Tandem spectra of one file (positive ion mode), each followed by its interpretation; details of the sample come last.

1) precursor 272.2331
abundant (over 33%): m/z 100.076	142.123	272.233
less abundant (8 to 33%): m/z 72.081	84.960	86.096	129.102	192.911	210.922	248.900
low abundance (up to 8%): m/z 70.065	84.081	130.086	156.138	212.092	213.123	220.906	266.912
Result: Composition C14H30N3O2+; not identified further. RT 67 s.
Assigned peaks: m/z 272.233 C14H30N3O2+ (precursor); m/z 156.138 C9H18NO+; m/z 142.123 C8H16NO+; m/z 130.086 C6H12NO2+; m/z 129.102 C6H13N2O+; m/z 100.076 C5H10NO+; m/z 86.096 C5H12N+; m/z 84.081 C5H10N+; m/z 72.081 C4H10N+; m/z 70.065 C4H8N+

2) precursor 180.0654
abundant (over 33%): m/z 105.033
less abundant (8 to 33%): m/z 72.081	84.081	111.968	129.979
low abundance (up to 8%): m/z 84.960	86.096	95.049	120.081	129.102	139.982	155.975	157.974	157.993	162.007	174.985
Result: Composition C9H10NO3+; not identified further. Class: Benzene and substituted derivatives. RT 80 s.
Assigned peaks: m/z 105.033 C7H5O+

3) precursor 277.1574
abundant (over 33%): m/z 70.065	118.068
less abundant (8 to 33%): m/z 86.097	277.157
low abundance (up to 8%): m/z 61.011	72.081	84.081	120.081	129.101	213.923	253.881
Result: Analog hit: Met-Leu | CSCCC(N)C(=O)NC(CC(C)C)C(=O)O | [M+H]+ | delta +14.0157 | +CH2. So [M+H]+ of C12H24N2O3S. Reads as one more CH2 (methylated form or homolog). The scaffold is a hypothesis. RT 115 s.
Assigned peaks: m/z 277.157 C12H25N2O3S+ (precursor); m/z 120.081 C8H10N+; m/z 118.068 C5H12NS+; m/z 86.097 C5H12N+; m/z 84.081 C5H10N+; m/z 70.065 C4H8N+; m/z 61.011 C2H5S+

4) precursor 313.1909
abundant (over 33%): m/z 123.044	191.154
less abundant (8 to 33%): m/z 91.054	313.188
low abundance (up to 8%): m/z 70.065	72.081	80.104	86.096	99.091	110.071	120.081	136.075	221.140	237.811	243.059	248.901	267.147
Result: Composition C19H25N2O2+; not identified further. RT 122 s.
Assigned peaks: m/z 313.188 C19H25N2O2+ (precursor); m/z 191.154 C12H19N2+; m/z 136.075 C8H10NO+; m/z 123.044 C7H7O2+; m/z 120.081 C8H10N+; m/z 91.054 C7H7+; m/z 86.096 C5H12N+; m/z 72.081 C4H10N+; m/z 70.065 C4H8N+

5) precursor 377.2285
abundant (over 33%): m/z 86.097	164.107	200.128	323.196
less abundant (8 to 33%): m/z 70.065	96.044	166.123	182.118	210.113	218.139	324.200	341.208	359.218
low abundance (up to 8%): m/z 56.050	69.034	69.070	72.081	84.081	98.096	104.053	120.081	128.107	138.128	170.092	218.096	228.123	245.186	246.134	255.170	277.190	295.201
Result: Ion C17H33N2O7+, likely [M+H]+ of C17H32N2O7; structure open. Class: Carboxylic acids and derivatives. RT 135 s.
Assigned peaks: m/z 359.218 C17H31N2O6+; m/z 341.208 C17H29N2O5+; m/z 323.196 C17H27N2O4+; m/z 295.201 C16H27N2O3+; m/z 277.190 C16H25N2O2+; m/z 255.170 C13H23N2O3+; m/z 245.186 C12H25N2O3+; m/z 218.139 C10H20NO4+; m/z 200.128 C10H18NO3+; m/z 182.118 C10H16NO2+; m/z 166.123 C10H16NO+; m/z 164.107 C10H14NO+; m/z 128.107 C7H14NO+; m/z 96.044 C5H6NO+; m/z 86.097 C5H12N+; m/z 84.081 C5H10N+; m/z 70.065 C4H8N+; m/z 69.070 C5H9+; m/z 69.034 C4H5O+

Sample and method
Sample origin: Rattus norvegicus
MS platform: maXis
Run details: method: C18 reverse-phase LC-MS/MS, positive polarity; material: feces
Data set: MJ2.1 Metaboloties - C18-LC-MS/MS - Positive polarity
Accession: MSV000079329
